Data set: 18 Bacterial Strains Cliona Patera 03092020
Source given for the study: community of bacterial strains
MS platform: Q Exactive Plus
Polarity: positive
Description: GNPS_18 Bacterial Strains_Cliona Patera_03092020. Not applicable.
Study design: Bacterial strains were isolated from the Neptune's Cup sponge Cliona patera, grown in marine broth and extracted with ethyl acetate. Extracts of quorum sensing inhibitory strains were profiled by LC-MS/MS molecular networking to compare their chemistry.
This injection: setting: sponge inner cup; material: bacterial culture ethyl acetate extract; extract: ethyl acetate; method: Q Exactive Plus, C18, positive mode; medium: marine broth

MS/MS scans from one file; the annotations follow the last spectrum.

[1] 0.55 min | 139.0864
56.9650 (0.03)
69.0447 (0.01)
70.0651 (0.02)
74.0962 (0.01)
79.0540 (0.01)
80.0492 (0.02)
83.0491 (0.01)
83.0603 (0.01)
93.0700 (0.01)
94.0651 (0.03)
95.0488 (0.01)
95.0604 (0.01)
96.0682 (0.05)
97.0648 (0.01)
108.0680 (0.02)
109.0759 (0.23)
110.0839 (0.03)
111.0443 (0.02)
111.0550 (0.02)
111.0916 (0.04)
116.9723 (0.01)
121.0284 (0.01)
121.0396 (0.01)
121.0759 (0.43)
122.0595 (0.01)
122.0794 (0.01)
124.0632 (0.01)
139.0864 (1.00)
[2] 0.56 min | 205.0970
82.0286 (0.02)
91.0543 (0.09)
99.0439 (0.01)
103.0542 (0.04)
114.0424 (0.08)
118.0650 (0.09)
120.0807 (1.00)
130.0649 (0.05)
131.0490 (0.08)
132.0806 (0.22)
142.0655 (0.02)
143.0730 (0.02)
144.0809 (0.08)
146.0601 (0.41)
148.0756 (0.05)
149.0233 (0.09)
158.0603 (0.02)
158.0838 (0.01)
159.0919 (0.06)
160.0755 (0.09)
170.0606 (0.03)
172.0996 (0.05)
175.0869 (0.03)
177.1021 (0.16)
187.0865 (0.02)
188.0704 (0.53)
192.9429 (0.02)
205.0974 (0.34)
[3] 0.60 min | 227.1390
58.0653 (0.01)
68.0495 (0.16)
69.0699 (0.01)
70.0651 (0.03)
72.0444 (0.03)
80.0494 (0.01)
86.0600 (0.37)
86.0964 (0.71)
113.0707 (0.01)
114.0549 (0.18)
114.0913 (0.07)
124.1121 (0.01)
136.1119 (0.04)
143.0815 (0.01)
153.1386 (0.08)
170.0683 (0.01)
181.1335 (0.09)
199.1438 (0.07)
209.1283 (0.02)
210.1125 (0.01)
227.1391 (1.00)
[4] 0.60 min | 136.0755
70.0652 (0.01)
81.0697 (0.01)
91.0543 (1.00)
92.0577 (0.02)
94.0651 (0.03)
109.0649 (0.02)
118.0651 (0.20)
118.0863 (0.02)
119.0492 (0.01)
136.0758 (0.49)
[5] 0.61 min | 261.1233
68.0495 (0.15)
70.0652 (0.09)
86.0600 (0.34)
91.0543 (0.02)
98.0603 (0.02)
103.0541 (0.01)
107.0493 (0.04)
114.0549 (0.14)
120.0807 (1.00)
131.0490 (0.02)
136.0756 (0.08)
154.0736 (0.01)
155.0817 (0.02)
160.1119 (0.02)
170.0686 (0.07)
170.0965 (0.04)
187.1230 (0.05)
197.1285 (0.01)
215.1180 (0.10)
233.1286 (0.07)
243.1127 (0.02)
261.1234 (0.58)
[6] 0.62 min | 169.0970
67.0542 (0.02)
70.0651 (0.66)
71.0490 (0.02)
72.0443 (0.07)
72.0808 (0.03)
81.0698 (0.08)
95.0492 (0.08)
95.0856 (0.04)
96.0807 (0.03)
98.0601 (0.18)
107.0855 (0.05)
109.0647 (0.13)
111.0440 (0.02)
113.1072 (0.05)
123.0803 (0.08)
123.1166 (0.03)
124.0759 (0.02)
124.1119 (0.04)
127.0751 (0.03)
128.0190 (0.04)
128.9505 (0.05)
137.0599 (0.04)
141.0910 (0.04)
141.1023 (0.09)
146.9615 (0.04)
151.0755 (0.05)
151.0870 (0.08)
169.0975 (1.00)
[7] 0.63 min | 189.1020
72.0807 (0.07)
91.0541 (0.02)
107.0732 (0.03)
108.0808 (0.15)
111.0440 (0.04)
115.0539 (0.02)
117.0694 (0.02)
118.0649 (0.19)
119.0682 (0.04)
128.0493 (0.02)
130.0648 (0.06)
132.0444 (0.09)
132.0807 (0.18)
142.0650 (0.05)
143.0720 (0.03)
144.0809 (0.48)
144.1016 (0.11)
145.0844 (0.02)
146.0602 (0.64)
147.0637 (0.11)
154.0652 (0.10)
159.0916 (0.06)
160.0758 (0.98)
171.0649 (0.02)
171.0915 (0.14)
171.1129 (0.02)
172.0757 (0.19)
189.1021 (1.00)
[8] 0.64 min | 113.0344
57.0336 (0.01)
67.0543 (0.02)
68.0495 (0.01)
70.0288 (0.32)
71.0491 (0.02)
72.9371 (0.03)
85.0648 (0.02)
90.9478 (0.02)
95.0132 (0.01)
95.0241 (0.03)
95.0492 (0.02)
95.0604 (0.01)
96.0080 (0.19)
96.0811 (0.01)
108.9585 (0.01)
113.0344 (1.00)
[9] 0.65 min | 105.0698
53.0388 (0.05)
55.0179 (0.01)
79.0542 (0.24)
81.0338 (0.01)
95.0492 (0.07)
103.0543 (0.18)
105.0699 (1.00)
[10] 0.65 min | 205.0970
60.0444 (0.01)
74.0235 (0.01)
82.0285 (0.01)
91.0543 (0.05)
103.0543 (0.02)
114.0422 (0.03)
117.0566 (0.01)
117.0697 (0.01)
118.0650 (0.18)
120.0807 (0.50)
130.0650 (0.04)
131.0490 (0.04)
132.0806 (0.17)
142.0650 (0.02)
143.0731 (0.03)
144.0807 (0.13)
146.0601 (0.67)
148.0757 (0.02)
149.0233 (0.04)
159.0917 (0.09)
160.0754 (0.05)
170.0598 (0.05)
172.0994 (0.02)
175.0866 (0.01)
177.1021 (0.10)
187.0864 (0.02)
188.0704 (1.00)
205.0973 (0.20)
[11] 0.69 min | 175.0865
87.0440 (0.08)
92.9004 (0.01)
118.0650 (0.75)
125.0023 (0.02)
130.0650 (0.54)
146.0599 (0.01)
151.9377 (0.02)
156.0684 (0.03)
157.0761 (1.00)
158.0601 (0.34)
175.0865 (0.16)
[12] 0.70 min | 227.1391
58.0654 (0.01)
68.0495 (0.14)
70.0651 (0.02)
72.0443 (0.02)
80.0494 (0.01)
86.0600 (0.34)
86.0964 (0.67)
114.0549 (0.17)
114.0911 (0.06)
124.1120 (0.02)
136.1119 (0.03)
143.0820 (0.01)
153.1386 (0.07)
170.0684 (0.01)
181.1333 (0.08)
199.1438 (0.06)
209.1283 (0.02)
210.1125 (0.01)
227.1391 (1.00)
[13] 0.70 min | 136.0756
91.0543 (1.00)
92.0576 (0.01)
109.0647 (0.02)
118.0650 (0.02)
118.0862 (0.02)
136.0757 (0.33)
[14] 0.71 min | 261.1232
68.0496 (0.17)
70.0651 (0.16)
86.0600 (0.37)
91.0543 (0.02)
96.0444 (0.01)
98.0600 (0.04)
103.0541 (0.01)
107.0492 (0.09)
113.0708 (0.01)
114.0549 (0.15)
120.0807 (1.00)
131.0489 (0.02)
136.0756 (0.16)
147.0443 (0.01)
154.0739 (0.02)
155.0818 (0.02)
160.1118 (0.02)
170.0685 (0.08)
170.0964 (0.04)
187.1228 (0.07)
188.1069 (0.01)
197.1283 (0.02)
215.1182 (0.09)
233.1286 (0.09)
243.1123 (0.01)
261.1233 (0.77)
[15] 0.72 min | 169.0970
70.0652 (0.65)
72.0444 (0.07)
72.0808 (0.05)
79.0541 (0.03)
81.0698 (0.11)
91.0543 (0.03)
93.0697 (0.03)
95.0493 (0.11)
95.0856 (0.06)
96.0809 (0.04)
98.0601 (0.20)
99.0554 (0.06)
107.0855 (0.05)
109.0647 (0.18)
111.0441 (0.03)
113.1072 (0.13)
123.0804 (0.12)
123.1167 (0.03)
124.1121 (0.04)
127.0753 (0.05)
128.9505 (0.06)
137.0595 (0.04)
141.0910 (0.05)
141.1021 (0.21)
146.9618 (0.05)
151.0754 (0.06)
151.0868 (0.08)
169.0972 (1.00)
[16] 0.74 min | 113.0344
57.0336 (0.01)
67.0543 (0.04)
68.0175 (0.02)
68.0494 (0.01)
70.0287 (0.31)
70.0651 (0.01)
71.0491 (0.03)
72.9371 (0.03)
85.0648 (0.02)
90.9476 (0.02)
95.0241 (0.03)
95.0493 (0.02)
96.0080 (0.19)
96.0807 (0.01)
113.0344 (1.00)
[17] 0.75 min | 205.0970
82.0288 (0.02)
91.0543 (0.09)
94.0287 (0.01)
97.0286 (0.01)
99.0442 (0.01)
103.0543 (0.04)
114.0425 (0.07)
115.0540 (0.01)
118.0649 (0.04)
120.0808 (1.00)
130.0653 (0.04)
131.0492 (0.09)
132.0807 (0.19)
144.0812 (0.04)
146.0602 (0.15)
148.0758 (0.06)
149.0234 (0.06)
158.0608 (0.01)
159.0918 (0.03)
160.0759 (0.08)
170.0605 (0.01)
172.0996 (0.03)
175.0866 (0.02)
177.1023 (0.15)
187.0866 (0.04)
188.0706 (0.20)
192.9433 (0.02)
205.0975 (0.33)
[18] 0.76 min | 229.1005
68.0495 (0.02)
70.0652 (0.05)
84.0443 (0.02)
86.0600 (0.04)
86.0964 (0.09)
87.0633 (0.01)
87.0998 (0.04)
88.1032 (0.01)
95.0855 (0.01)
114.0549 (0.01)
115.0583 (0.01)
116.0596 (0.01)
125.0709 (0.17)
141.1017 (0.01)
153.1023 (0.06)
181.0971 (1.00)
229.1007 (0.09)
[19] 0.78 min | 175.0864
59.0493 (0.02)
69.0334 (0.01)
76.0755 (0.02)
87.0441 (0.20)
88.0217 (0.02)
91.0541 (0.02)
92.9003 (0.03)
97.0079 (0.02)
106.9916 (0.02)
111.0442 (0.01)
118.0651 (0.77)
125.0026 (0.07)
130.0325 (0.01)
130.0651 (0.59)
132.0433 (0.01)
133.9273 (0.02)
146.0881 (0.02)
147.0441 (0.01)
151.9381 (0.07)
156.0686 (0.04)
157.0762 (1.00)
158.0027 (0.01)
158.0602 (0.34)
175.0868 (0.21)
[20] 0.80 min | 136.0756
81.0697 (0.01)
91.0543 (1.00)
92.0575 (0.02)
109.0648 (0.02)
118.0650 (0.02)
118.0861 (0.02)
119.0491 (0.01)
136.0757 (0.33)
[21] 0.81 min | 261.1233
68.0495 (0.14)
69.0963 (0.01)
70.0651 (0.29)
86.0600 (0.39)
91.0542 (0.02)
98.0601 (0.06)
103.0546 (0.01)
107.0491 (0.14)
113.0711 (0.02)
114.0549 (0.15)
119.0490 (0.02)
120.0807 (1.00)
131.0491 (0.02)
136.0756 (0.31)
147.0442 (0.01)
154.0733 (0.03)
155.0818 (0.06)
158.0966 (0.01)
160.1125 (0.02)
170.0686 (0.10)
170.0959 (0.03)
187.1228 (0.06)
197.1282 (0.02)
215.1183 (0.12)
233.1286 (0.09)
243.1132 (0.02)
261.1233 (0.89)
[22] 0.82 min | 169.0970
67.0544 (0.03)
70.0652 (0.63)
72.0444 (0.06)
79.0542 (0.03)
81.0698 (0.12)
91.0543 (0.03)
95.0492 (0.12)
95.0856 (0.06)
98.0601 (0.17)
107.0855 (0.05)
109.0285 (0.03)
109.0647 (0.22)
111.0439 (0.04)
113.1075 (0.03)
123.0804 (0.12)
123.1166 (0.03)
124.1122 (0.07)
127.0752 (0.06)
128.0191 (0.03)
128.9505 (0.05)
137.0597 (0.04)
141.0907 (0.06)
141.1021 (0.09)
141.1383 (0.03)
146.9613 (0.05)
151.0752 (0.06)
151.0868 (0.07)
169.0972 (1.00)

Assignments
1 (139.0864): Likely formula C7H10N2O ([M+H]+, ion C7H11N2O+).
Assigned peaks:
- 70.0651 C4H8N+ (loss of C3H3NO)
- 80.0492 C5H6N+ (loss of C2H5NO)
- 94.0651 C6H8N+ (loss of CH3NO)
- 109.0759 C6H9N2+ (loss of CH2O)
- 111.0550 C5H7N2O+ (loss of C2H4)
- 111.0916 C6H11N2+ (loss of CO)
- 121.0759 C7H9N2+ (loss of H2O)
- 139.0864 C7H11N2O+ precursor
Candidates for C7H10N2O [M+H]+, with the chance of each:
- 2-(3-methylpyrazin-2-yl)ethanol, Cc1nccnc1CCO: 30%
- 2-(6-methylpyrazin-2-yl)ethanol, Cc1cncc(CCO)n1: 21%
- 2-(5-methylpyrazin-2-yl)ethanol, Cc1cnc(CCO)cn1: 5%
- 3-(2-methyl-1H-imidazol-5-yl)prop-2-en-1-ol, Cc1ncc(C=CCO)[nH]1: 3%
- other: 41%
2 (205.0970): The ion is C11H13N2O2+. (p = 1.00).
Assigned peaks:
- 91.0543 C7H7+ (loss of C4H6N2O2)
- 103.0542 C8H7+ (loss of C3H6N2O2)
- 118.0650 C8H8N+ (loss of C3H5NO2)
- 120.0807 C8H10N+ (loss of C3H3NO2)
- 130.0649 C9H8N+ (loss of C2H5NO2)
- 131.0490 C9H7O+ (loss of C2H6N2O)
- 132.0806 C9H10N+ (loss of C2H3NO2)
- 144.0809 C10H10N+ (loss of CH3NO2)
- 146.0601 C9H8NO+ (loss of C2H5NO)
- 148.0756 C9H10NO+ (loss of C2H3NO)
- 159.0919 C10H11N2+ (loss of CH2O2)
- 160.0755 C10H10NO+ (loss of CH3NO)
- 177.1021 C10H13N2O+ (loss of CO)
- 188.0704 C11H10NO2+ (loss of NH3)
- 205.0974 C11H13N2O2+ precursor
Candidates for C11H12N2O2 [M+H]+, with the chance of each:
- O=C1CNC(=O)C(Cc2ccccc2)N1: 25%
- other: 75%
3 (227.1390): [M+H]+ of cyclo(L-Leu-L-4-Hyp) (C11H18N2O3); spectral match. CC(C)CC1NC(=O)C2CC(O)CN2C1=O Stereochemistry is not determined.
Assigned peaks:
- 68.0495 C4H6N+ (loss of C7H13NO3)
- 86.0600 C4H8NO+ (loss of C7H11NO2)
- 86.0964 C5H12N+ (loss of C6H7NO3)
- 114.0549 C5H8NO2+ (loss of C6H11NO)
- 114.0913 C6H12NO+ (loss of C5H7NO2)
- 136.1119 C9H14N+ (loss of C2H5NO3)
- 143.0815 C6H11N2O2+ (loss of C5H8O)
- 153.1386 C9H17N2+ (loss of C2H2O3)
- 181.1335 C10H17N2O+ (loss of CH2O2)
- 199.1438 C10H19N2O2+ (loss of CO)
- 227.1391 C11H19N2O3+ precursor
4 (136.0755): The ion is C8H10NO+.
Assigned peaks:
- 91.0543 C7H7+ (loss of CH3NO)
- 118.0651 C8H8N+ (loss of H2O)
- 136.0758 C8H10NO+ precursor
5 (261.1233): Likely formula C14H16N2O3 ([M+H]+, ion C14H17N2O3+).
Assigned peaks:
- 68.0495 C4H6N+ (loss of C10H11NO3)
- 70.0652 C4H8N+ (loss of C10H9NO3)
- 86.0600 C4H8NO+ (loss of C10H9NO2)
- 107.0493 C7H7O+ (loss of C7H10N2O2)
- 114.0549 C5H8NO2+ (loss of C9H9NO)
- 120.0807 C8H10N+ (loss of C6H7NO3)
- 136.0756 C8H10NO+ (loss of C6H7NO2)
- 187.1230 C12H15N2+ (loss of C2H2O3)
- 215.1180 C13H15N2O+ (loss of CH2O2)
- 233.1286 C13H17N2O2+ (loss of CO)
- 261.1234 C14H17N2O3+ precursor
Candidates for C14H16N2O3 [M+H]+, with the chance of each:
- cyclo(Phe-4-Hyp), O=C1C(Cc2ccccc2)N=C(O)C2CC(O)CN12: 30%
- cyclo(tyrosyl-prolyl), O=C1NC(Cc2ccc(O)cc2)C(=O)N2CCCC12: 27%
- cyclo(-L-Phe-D-6-Hyp), O=C1C(Cc2ccccc2)N=C(O)C2(O)CCCN12: 9%
- O=C1NC(Cc2ccccc2)C(=O)N2CCC(O)C12: 3%
- other: 31%
6 (169.0970): The ion is C8H13N2O2+. (p = 0.99).
Assigned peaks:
- 70.0651 C4H8N+ (loss of C4H5NO2)
- 72.0443 C3H6NO+ (loss of C5H7NO)
- 72.0808 C4H10N+ (loss of C4H3NO2)
- 81.0698 C6H9+ (loss of C2H4N2O2)
- 95.0492 C6H7O+ (loss of C2H6N2O)
- 95.0856 C7H11+ (loss of CH2N2O2)
- 96.0807 C6H10N+ (loss of C2H3NO2)
- 98.0601 C5H8NO+ (loss of C3H5NO)
- 109.0647 C7H9O+ (loss of CH4N2O)
- 113.1072 C6H13N2+ (loss of C2O2)
- 127.0751 C7H11O2+ (loss of CH2N2)
- 141.1023 C7H13N2O+ (loss of CO)
- 151.0870 C8H11N2O+ (loss of H2O)
- 169.0975 C8H13N2O2+ precursor
7 (189.1020): Likely formula C11H12N2O ([M+H]+, ion C11H13N2O+). (p = 0.92).
Assigned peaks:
- 108.0808 C7H10N+ (loss of C4H3NO)
- 118.0649 C8H8N+ (loss of C3H5NO)
- 130.0648 C9H8N+ (loss of C2H5NO)
- 132.0444 C8H6NO+ (loss of C3H7N)
- 132.0807 C9H10N+ (loss of C2H3NO)
- 142.0650 C10H8N+ (loss of CH5NO)
- 144.0809 C10H10N+ (loss of CH3NO)
- 146.0602 C9H8NO+ (loss of C2H5N)
- 154.0652 C11H8N+ (loss of H2O + NH3)
- 159.0916 C10H11N2+ (loss of CH2O)
- 160.0758 C10H10NO+ (loss of CH3N)
- 171.0915 C11H11N2+ (loss of H2O)
- 172.0757 C11H10NO+ (loss of NH3)
- 189.1021 C11H13N2O+ precursor
Candidates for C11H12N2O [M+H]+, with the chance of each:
- spiro[1H-indole-3,3'-pyrrolidine]-2-one, O=C1Nc2ccccc2C12CCNC2: 36%
- 1,2,3,3a,5,9b-hexahydropyrrolo[3,4-c]quinolin-4-one, O=C1Nc2ccccc2C2CNCC12: 7%
- 1,2,3,3a,4,9a-hexahydropyrrolo[3,4-b]quinolin-9-one, O=C1c2ccccc2NC2CNCC12: 4%
- other: 53%
8 (113.0344): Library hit: Uracil; C4H4N2O2; [M+H]+; O=c1cc[nH]c(=O)[nH]1.
Assigned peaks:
- 70.0288 C3H4NO+ (loss of HNCO)
- 95.0241 C4H3N2O+ (loss of H2O)
- 96.0080 C4H2NO2+ (loss of NH3)
- 113.0344 C4H5N2O2+ precursor
9 (105.0698): The ion is C8H9+.
Assigned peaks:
- 53.0388 C4H5+ (loss of C4H4)
- 79.0542 C6H7+ (loss of C2H2)
- 105.0699 C8H9+ precursor
10 (205.0970): The ion is C11H13N2O2+.
Assigned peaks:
- 91.0543 C7H7+ (loss of C4H6N2O2)
- 118.0650 C8H8N+ (loss of C3H5NO2)
- 120.0807 C8H10N+ (loss of C3H3NO2)
- 131.0490 C9H7O+ (loss of C2H6N2O)
- 132.0806 C9H10N+ (loss of C2H3NO2)
- 144.0807 C10H10N+ (loss of CH3NO2)
- 146.0601 C9H8NO+ (loss of C2H5NO)
- 159.0917 C10H11N2+ (loss of CH2O2)
- 160.0754 C10H10NO+ (loss of CH3NO)
- 170.0598 C11H8NO+ (loss of H2O + NH3)
- 177.1021 C10H13N2O+ (loss of CO)
- 188.0704 C11H10NO2+ (loss of NH3)
- 205.0973 C11H13N2O2+ precursor
Candidates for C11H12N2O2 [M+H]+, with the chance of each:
- O=C1CNC(=O)C(Cc2ccccc2)N1: 25%
- other: 75%
11 (175.0865): Likely formula C10H10N2O ([M+H]+, ion C10H11N2O+). (p = 1.00).
Assigned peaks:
- 118.0650 C8H8N+ (loss of C2H3NO)
- 130.0650 C9H8N+ (loss of CH3NO)
- 157.0761 C10H9N2+ (loss of H2O)
- 158.0601 C10H8NO+ (loss of NH3)
- 175.0865 C10H11N2O+ precursor
Candidates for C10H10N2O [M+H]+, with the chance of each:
- 2-amino-1-(1H-indol-3-yl)ethanone, NCC(=O)c1c[nH]c2ccccc12: 30%
- other: 70%
12 (227.1391): [M+H]+ of cyclo(L-Leu-L-4-Hyp) (C11H18N2O3); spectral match. CC(C)CC1NC(=O)C2CC(O)CN2C1=O Stereochemistry is not determined.
Assigned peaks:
- 68.0495 C4H6N+ (loss of C7H13NO3)
- 86.0600 C4H8NO+ (loss of C7H11NO2)
- 86.0964 C5H12N+ (loss of C6H7NO3)
- 114.0549 C5H8NO2+ (loss of C6H11NO)
- 114.0911 C6H12NO+ (loss of C5H7NO2)
- 136.1119 C9H14N+ (loss of C2H5NO3)
- 143.0820 C6H11N2O2+ (loss of C5H8O)
- 153.1386 C9H17N2+ (loss of C2H2O3)
- 181.1333 C10H17N2O+ (loss of CH2O2)
- 199.1438 C10H19N2O2+ (loss of CO)
- 227.1391 C11H19N2O3+ precursor
13 (136.0756): The ion is C8H10NO+.
Assigned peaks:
- 91.0543 C7H7+ (loss of CH3NO)
- 136.0757 C8H10NO+ precursor
14 (261.1232): Likely formula C14H16N2O3 ([M+H]+, ion C14H17N2O3+). Likely class: Carboxylic acids and derivatives. (p = 0.93).
Assigned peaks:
- 68.0496 C4H6N+ (loss of C10H11NO3)
- 70.0651 C4H8N+ (loss of C10H9NO3)
- 86.0600 C4H8NO+ (loss of C10H9NO2)
- 107.0492 C7H7O+ (loss of C7H10N2O2)
- 114.0549 C5H8NO2+ (loss of C9H9NO)
- 120.0807 C8H10N+ (loss of C6H7NO3)
- 136.0756 C8H10NO+ (loss of C6H7NO2)
- 187.1228 C12H15N2+ (loss of C2H2O3)
- 215.1182 C13H15N2O+ (loss of CH2O2)
- 233.1286 C13H17N2O2+ (loss of CO)
- 261.1233 C14H17N2O3+ precursor
Candidates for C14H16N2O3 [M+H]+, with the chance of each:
- cyclo(Phe-4-Hyp), O=C1C(Cc2ccccc2)N=C(O)C2CC(O)CN12: 30%
- cyclo(tyrosyl-prolyl), O=C1NC(Cc2ccc(O)cc2)C(=O)N2CCCC12: 27%
- cyclo(-L-Phe-D-6-Hyp), O=C1C(Cc2ccccc2)N=C(O)C2(O)CCCN12: 9%
- O=C1NC(Cc2ccccc2)C(=O)N2CCC(O)C12: 3%
- other: 31%
15 (169.0970): The ion is C8H13N2O2+. (p = 0.99).
Assigned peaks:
- 70.0652 C4H8N+ (loss of C4H5NO2)
- 72.0444 C3H6NO+ (loss of C5H7NO)
- 72.0808 C4H10N+ (loss of C4H3NO2)
- 79.0541 C6H7+ (loss of C2H6N2O2)
- 81.0698 C6H9+ (loss of C2H4N2O2)
- 91.0543 C7H7+ (loss of CH6N2O2)
- 93.0697 C7H9+ (loss of CH4N2O2)
- 95.0493 C6H7O+ (loss of C2H6N2O)
- 95.0856 C7H11+ (loss of CH2N2O2)
- 96.0809 C6H10N+ (loss of C2H3NO2)
- 98.0601 C5H8NO+ (loss of C3H5NO)
- 99.0554 C4H7N2O+ (loss of C4H6O)
- 109.0647 C7H9O+ (loss of CH4N2O)
- 111.0441 C6H7O2+ (loss of C2H6N2)
- 113.1072 C6H13N2+ (loss of C2O2)
- 127.0753 C7H11O2+ (loss of CH2N2)
- 141.1021 C7H13N2O+ (loss of CO)
- 151.0868 C8H11N2O+ (loss of H2O)
- 169.0972 C8H13N2O2+ precursor
16 (113.0344): [M+H]+ of Uracil (C4H4N2O2); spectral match. c1cc(=O)[nH]c(=O)[nH]1.
Assigned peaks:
- 70.0287 C3H4NO+ (loss of HNCO)
- 95.0241 C4H3N2O+ (loss of H2O)
- 96.0080 C4H2NO2+ (loss of NH3)
- 113.0344 C4H5N2O2+ precursor
17 (205.0970): The ion is C11H13N2O2+.
Assigned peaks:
- 91.0543 C7H7+ (loss of C4H6N2O2)
- 103.0543 C8H7+ (loss of C3H6N2O2)
- 118.0649 C8H8N+ (loss of C3H5NO2)
- 120.0808 C8H10N+ (loss of C3H3NO2)
- 131.0492 C9H7O+ (loss of C2H6N2O)
- 132.0807 C9H10N+ (loss of C2H3NO2)
- 146.0602 C9H8NO+ (loss of C2H5NO)
- 148.0758 C9H10NO+ (loss of C2H3NO)
- 160.0759 C10H10NO+ (loss of CH3NO)
- 177.1023 C10H13N2O+ (loss of CO)
- 188.0706 C11H10NO2+ (loss of NH3)
- 205.0975 C11H13N2O2+ precursor
Candidates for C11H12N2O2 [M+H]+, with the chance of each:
- O=C1CNC(=O)C(Cc2ccccc2)N1: 25%
- other: 75%
18 (229.1005): The ion is C10H17N2O2S+.
Assigned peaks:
- 70.0652 C4H8N+ (loss of C6H9NO2S)
- 86.0964 C5H12N+ (loss of C5H5NO2S)
- 125.0709 C6H9N2O+ (loss of C4H8OS)
- 153.1023 C8H13N2O+ (loss of C2H4OS)
- 181.0971 C9H13N2O2+ (loss of CH4S)
- 229.1007 C10H17N2O2S+ precursor
19 (175.0864): The ion is C10H11N2O+.
Assigned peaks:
- 118.0651 C8H8N+ (loss of C2H3NO)
- 130.0651 C9H8N+ (loss of CH3NO)
- 157.0762 C10H9N2+ (loss of H2O)
- 158.0602 C10H8NO+ (loss of NH3)
- 175.0868 C10H11N2O+ precursor
20 (136.0756): The ion is C8H10NO+. (p = 1.00).
Assigned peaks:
- 91.0543 C7H7+ (loss of CH3NO)
- 136.0757 C8H10NO+ precursor
21 (261.1233): The ion is C14H17N2O3+. (p = 1.00).
Assigned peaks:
- 68.0495 C4H6N+ (loss of C10H11NO3)
- 70.0651 C4H8N+ (loss of C10H9NO3)
- 86.0600 C4H8NO+ (loss of C10H9NO2)
- 98.0601 C5H8NO+ (loss of C9H9NO2)
- 107.0491 C7H7O+ (loss of C7H10N2O2)
- 114.0549 C5H8NO2+ (loss of C9H9NO)
- 120.0807 C8H10N+ (loss of C6H7NO3)
- 136.0756 C8H10NO+ (loss of C6H7NO2)
- 155.0818 C7H11N2O2+ (loss of C7H6O)
- 187.1228 C12H15N2+ (loss of C2H2O3)
- 215.1183 C13H15N2O+ (loss of CH2O2)
- 233.1286 C13H17N2O2+ (loss of CO)
- 261.1233 C14H17N2O3+ precursor
22 (169.0970): The ion is C8H13N2O2+.
Assigned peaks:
- 67.0544 C5H7+ (loss of C3H6N2O2)
- 70.0652 C4H8N+ (loss of C4H5NO2)
- 72.0444 C3H6NO+ (loss of C5H7NO)
- 79.0542 C6H7+ (loss of C2H6N2O2)
- 81.0698 C6H9+ (loss of C2H4N2O2)
- 91.0543 C7H7+ (loss of CH6N2O2)
- 95.0492 C6H7O+ (loss of C2H6N2O)
- 95.0856 C7H11+ (loss of CH2N2O2)
- 98.0601 C5H8NO+ (loss of C3H5NO)
- 109.0285 C6H5O2+ (loss of C2H8N2)
- 109.0647 C7H9O+ (loss of CH4N2O)
- 111.0439 C6H7O2+ (loss of C2H6N2)
- 113.1075 C6H13N2+ (loss of C2O2)
- 127.0752 C7H11O2+ (loss of CH2N2)
- 141.1021 C7H13N2O+ (loss of CO)
- 151.0868 C8H11N2O+ (loss of H2O)
- 169.0972 C8H13N2O2+ precursor
